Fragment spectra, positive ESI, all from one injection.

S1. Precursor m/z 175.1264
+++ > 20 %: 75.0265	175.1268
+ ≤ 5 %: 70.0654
C8H19N2S+; most likely C8H18N2S as [M+H]+. No structure assigned. Estimated probability 0.95. Elutes at 1.0 min.
Peaks:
175.1268 C8H19N2S+ (precursor)
75.0265 C3H7S+ (C5H12N2 lost)
70.0654 C4H8N+ (C4H11NS lost)

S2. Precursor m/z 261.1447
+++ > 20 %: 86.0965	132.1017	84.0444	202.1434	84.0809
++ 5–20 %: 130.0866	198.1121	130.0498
C11H20N2O5, [M+H]+: gamma-Glutamylleucine or an isomer (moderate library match). O=C(O)C(CC(C)C)NC(=O)CCC(N)C(=O)O. Class: Organic acids and derivatives / Carboxylic acids and derivatives. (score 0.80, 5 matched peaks). Elutes at 1.0 min.
Peaks:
198.1121 C10H16NO3+ (CH5NO2 lost)
132.1017 C6H14NO2+ (C5H7NO3 lost)
130.0498 C5H8NO3+ (C6H13NO2 lost)
86.0965 C5H12N+ (C6H9NO5 lost)
84.0444 C4H6NO+ (C7H15NO4 lost)

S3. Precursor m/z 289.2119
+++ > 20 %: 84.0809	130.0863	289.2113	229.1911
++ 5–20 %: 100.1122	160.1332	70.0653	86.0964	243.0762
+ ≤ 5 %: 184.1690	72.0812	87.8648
C14H29N2O4+; most likely C14H28N2O4 as [M+H]+. No structure assigned. Likely class: Carboxylic acids and derivatives. Estimated probability 0.96. Elutes at 1.0 min.
Peaks:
289.2113 C14H29N2O4+ (precursor)
229.1911 C12H25N2O2+ (C2H4O2 lost)
184.1690 C11H22NO+ (C3H7NO3 lost)
160.1332 C8H18NO2+ (C6H11NO2 lost)
130.0863 C6H12NO2+ (C8H17NO2 lost)
100.1122 C6H14N+ (C8H15NO4 lost)
86.0964 C5H12N+
84.0809 C5H10N+
72.0812 C4H10N+
70.0653 C4H8N+

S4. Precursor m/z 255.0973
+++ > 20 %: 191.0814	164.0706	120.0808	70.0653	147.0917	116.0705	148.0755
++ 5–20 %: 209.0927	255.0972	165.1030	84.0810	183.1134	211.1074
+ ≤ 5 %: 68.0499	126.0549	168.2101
The ion is C11H15N2O5+. Likely class: Carboxylic acids and derivatives. Estimated probability 0.99. Elutes at 1.1 min.
Peaks:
255.0972 C11H15N2O5+ (precursor)
211.1074 C10H15N2O3+ (CO2 lost)
209.0927 C10H13N2O3+ (CH2O2 lost)
191.0814 C10H11N2O2+ (CH2O2 + H2O lost)
183.1134 C9H15N2O2+ (C2O3 lost)
165.1030 C9H13N2O+ (C2H2O4 lost)
164.0706 C9H10NO2+ (C2H5NO3 lost)
148.0755 C9H10NO+ (C2H5NO4 lost)
147.0917 C9H11N2+ (C2H4O5 lost)
126.0549 C6H8NO2+ (C5H7NO3 lost)
120.0808 C8H10N+ (C3H5NO5 lost)
116.0705 C5H10NO2+ (C6H5NO3 lost)
84.0810 C5H10N+ (C6H5NO5 lost)
70.0653 C4H8N+ (C7H7NO5 lost)
68.0499 C4H6N+ (C7H9NO5 lost)

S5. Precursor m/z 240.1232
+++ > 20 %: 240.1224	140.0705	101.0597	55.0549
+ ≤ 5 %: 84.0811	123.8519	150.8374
The ion is C12H18NO4+. Estimated probability 0.99. Elutes at 1.1 min.
Chance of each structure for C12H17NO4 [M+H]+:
CCc1c(O)c(=O)ccn1CCCCC(=O)O (in silico): 17%
none of these: 83%
Peaks:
240.1224 C12H18NO4+ (precursor)
140.0705 C7H10NO2+ (C5H8O2 lost)
101.0597 C5H9O2+ (C7H9NO2 lost)
84.0811 C5H10N+ (C7H8O4 lost)
55.0549 C4H7+ (C8H11NO4 lost)

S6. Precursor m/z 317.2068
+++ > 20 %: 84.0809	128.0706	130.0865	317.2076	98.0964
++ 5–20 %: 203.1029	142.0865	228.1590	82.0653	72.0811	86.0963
C15H29N2O5+; most likely C15H28N2O5 as [M+H]+. No structure assigned. Likely class: Carboxylic acids and derivatives. Estimated probability 0.88. Elutes at 1.1 min.
Peaks:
317.2076 C15H29N2O5+ (precursor)
228.1590 C12H22NO3+ (C3H7NO2 lost)
203.1029 C8H15N2O4+ (C7H14O lost)
142.0865 C7H12NO2+ (C8H17NO3 lost)
130.0865 C6H12NO2+ (C9H17NO3 lost)
128.0706 C6H10NO2+ (C9H19NO3 lost)
98.0964 C6H12N+
86.0963 C5H12N+
84.0809 C5H10N+
82.0653 C5H8N+
72.0811 C4H10N+

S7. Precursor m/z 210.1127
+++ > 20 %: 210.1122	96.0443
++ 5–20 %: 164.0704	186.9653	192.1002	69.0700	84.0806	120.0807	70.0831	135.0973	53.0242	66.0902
The ion is C11H16NO3+. Estimated probability 1.00. Elutes at 1.2 min.
Chance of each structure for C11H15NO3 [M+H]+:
6-(4-oxo-1-pyridinyl)hexanoic acid, O=C(O)CCCCCn1ccc(=O)cc1: 43%
6-pyridin-3-yloxyhexanoic acid, O=C(O)CCCCCOc1cccnc1: 9%
none of these: 48%
Peaks:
210.1122 C11H16NO3+ (precursor)
164.0704 C9H10NO2+ (C2H6O lost)
120.0807 C8H10N+ (C3H6O3 lost)
96.0443 C5H6NO+ (C6H10O2 lost)
84.0806 C5H10N+ (C6H6O3 lost)
69.0700 C5H9+ (C6H7NO3 lost)

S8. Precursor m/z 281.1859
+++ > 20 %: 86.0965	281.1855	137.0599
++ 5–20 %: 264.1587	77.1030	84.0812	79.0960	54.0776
C15H25N2O3+; most likely C15H24N2O3 as [M+H]+. No structure assigned. Likely class: Phenols. Estimated probability 0.95. Elutes at 1.2 min.
Chance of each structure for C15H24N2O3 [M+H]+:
COc1cc(CCC(=O)NCCCCCN)ccc1O (in silico): 21%
none of these: 79%
Peaks:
281.1855 C15H25N2O3+ (precursor)
264.1587 C15H22NO3+ (NH3 lost)
137.0599 C8H9O2+ (C7H16N2O lost)
86.0965 C5H12N+ (C10H13NO3 lost)
84.0812 C5H10N+ (C10H15NO3 lost)

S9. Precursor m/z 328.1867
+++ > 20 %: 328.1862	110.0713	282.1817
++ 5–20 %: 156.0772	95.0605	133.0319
Tentative composition C15H26N3O5+. Estimated probability 0.66. Elutes at 1.2 min.
Chance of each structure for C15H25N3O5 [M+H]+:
O=C(CCCCCCC(O)CO)NC(Cc1cnc[nH]1)C(=O)O (in silico): 13%
O=C(CC(O)CCCCCCO)NC(Cc1cnc[nH]1)C(=O)O (in silico): 3%
none of these: 84%
Peaks:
328.1862 C15H26N3O5+ (precursor)
282.1817 C14H24N3O3+ (CH2O2 lost)
156.0772 C6H10N3O2+ (C9H16O3 lost)
110.0713 C5H8N3+
95.0605 C5H7N2+

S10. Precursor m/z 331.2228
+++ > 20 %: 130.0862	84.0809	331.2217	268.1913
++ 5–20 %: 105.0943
C16H31N2O5+; most likely C16H30N2O5 as [M+H]+. No structure assigned. Likely class: Carboxylic acids and derivatives. Estimated probability 0.96. Elutes at 1.3 min.
Chance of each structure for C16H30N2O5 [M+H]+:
NC(CCCCNC(=O)CCCCCCCCC(=O)O)C(=O)O (in silico): 12%
NCCCCC(NC(=O)CCCCCCCCC(=O)O)C(=O)O (in silico): 7%
none of these: 81%
Peaks:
331.2217 C16H31N2O5+ (precursor)
268.1913 C15H26NO3+ (CH5NO2 lost)
130.0862 C6H12NO2+
84.0809 C5H10N+

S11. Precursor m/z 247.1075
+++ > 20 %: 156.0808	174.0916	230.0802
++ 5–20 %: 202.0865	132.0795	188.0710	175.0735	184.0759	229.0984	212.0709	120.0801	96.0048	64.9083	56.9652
C13H15N2O3+; most likely C13H14N2O3 as [M+H]+. No structure assigned. Estimated probability 0.95. Elutes at 1.4 min.
Chance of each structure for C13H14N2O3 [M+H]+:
O=C(O)C1Cc2c([nH]c3ccccc23)C(CO)N1: 36%
N-Acetyltryptophan, CC(=O)NC(Cc1c[nH]c2ccccc12)C(=O)O: 4%
none of these: 60%
Peaks:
230.0802 C13H12NO3+ (NH3 lost)
212.0709 C13H10NO2+ (H2O + NH3 lost)
202.0865 C12H12NO2+ (CH3NO lost)
188.0710 C11H10NO2+ (C2H5NO lost)
184.0759 C12H10NO+ (CH5NO2 lost)
174.0916 C11H12NO+ (C2H3NO2 lost)
156.0808 C11H10N+ (C2H5NO3 lost)
120.0801 C8H10N+ (C5H5NO3 lost)

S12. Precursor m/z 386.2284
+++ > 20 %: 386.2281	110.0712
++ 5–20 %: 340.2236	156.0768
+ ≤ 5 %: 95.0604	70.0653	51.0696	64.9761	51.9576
Tentative composition C18H32N3O6+. Likely class: Carboxylic acids and derivatives. Estimated probability 0.89. Elutes at 1.7 min.
Peaks:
386.2281 C18H32N3O6+ (precursor)
340.2236 C17H30N3O4+ (CH2O2 lost)
156.0768 C6H10N3O2+
110.0712 C5H8N3+
95.0604 C5H7N2+
70.0653 C4H8N+

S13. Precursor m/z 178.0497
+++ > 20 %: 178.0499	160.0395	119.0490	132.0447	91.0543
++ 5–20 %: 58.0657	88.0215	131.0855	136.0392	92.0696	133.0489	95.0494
The ion is C9H8NO3+. Estimated probability 0.99. Elutes at 1.7 min.
Peaks:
178.0499 C9H8NO3+ (precursor)
160.0395 C9H6NO2+ (H2O lost)
136.0392 C7H6NO2+ (C2H2O lost)
132.0447 C8H6NO+ (CH2O2 lost)
119.0490 C8H7O+ (CHNO2 lost)
95.0494 C6H7O+ (C3HNO2 lost)
91.0543 C7H7+ (C2HNO3 lost)

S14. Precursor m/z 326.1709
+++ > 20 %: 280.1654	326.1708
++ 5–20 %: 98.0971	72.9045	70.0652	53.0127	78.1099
Tentative composition C15H24N3O5+. Estimated probability 0.71. Elutes at 1.8 min.
Chance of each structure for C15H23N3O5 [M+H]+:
CC(C)CC(NC(=O)CN1C(=O)NC(C)(C2CC2)C1=O)C(=O)O: 4%
CCC1CCC2(CC1)NC(=O)N(CC(=O)NC(C)C(=O)O)C2=O: 3%
CC1NC(=O)C(C)OC(=O)C(C)(C)NC(=O)C2CCCN2C1=O (in silico): 3%
none of these: 90%
Peaks:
326.1708 C15H24N3O5+ (precursor)
280.1654 C14H22N3O3+ (CH2O2 lost)
98.0971 C6H12N+
70.0652 C4H8N+
53.0127 C2HN2+

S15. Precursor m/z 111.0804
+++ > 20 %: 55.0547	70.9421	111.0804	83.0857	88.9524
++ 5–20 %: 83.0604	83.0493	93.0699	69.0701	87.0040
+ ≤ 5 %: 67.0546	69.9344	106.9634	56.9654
The ion is C7H11O+. Estimated probability 1.00. Elutes at 1.8 min.
Peaks:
111.0804 C7H11O+ (precursor)
93.0699 C7H9+ (H2O lost)
83.0857 C6H11+ (CO lost)
83.0493 C5H7O+ (C2H4 lost)
69.0701 C5H9+ (C2H2O lost)
67.0546 C5H7+ (C2H4O lost)
55.0547 C4H7+ (C3H4O lost)

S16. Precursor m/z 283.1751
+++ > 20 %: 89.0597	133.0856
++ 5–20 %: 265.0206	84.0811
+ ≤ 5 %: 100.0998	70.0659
[M+H]+ of C12H26O7: Hexaethylene glycol, OCCOCCOCCOCCOCCOCCO. Likely class: Organooxygen compounds. Estimated probability 0.93. Elutes at 1.8 min.
Chance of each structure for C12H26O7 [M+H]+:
Hexaethylene glycol, OCCOCCOCCOCCOCCOCCO: 93%
none of these: 7%
Peaks:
133.0856 C6H13O3+ from *CCOCCOCCO
89.0597 C4H9O2+ from *CCOCCO

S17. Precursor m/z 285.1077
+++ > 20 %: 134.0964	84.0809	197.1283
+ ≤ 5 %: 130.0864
C12H17N2O6+ fits the precursor and fragments; [M+H]+ of C12H16N2O6. Structure not assigned. Elutes at 1.9 min.
Peaks:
197.1283 C10H17N2O2+ (C2O4 lost)
134.0964 C9H12N+ (C3H5NO6 lost)
130.0864 C6H12NO2+ (C6H5NO4 lost)
84.0809 C5H10N+

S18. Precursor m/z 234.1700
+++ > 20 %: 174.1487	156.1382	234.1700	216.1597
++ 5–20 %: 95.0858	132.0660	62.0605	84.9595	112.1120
C11H24NO4+; most likely C11H23NO4 as [M+H]+. No structure assigned. Estimated probability 0.99. Elutes at 1.9 min.
Chance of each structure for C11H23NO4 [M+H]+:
CCCCCC(O)C(CC(=O)O)NCCO (in silico): 10%
none of these: 90%
Peaks:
234.1700 C11H24NO4+ (precursor)
216.1597 C11H22NO3+ (H2O lost)
174.1487 C9H20NO2+ (C2H4O2 lost)
156.1382 C9H18NO+ (C2H6O3 lost)
132.0660 C5H10NO3+ (C6H14O lost)
112.1120 C7H14N+ (C4H10O4 lost)
95.0858 C7H11+ (C4H13NO4 lost)
62.0605 C2H8NO+ (C9H16O3 lost)

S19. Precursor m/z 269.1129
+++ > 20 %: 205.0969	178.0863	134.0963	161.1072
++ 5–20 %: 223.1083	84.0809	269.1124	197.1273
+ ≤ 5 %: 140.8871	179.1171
C12H17N2O5+; most likely C12H16N2O5 as [M+H]+. No structure assigned. Likely class: Carboxylic acids and derivatives. Estimated probability 0.98. Elutes at 1.9 min.
Chance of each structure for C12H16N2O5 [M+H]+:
NC(CCCCn1c(C=O)ccc1C(=O)O)C(=O)O (in silico): 18%
none of these: 82%
Peaks:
269.1124 C12H17N2O5+ (precursor)
223.1083 C11H15N2O3+ (CH2O2 lost)
205.0969 C11H13N2O2+ (CH2O2 + H2O lost)
179.1171 C10H15N2O+ (C2H2O4 lost)
178.0863 C10H12NO2+ (C2H5NO3 lost)
161.1072 C10H13N2+ (C2H4O5 lost)
134.0963 C9H12N+ (C3H5NO5 lost)
84.0809 C5H10N+ (C7H7NO5 lost)

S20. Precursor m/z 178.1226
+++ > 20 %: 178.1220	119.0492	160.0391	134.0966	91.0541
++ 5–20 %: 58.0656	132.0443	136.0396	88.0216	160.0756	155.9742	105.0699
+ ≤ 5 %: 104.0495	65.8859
C11H16NO+; most likely C11H15NO as [M+H]+. No structure assigned. Estimated probability 0.91. Elutes at 1.9 min.
Peaks:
178.1220 C11H16NO+ (precursor)
134.0966 C9H12N+ (C2H4O lost)
119.0492 C8H7O+ (C3H9N lost)
105.0699 C8H9+ (C3H7NO lost)
104.0495 C7H6N+ (C4H10O lost)
91.0541 C7H7+ (C4H9NO lost)
58.0656 C3H8N+ (C8H8O lost)

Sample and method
Organism: Mus musculus
Acquired on: Q Exactive
Study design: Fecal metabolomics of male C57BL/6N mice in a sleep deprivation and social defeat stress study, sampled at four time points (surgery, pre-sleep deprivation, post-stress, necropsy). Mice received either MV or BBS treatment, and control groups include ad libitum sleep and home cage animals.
This injection: sleep: ad libitum; treatment: BBS (control); latitude and longitude as deposited: 42.06 N, 87.67 W; time: post stress; method: C18 reverse phase, positive mode, Q Exactive; strain: C57BL/6N; material: stool; extract: methanol-water (1:1)
Study: ONR Primary - Stool
Repository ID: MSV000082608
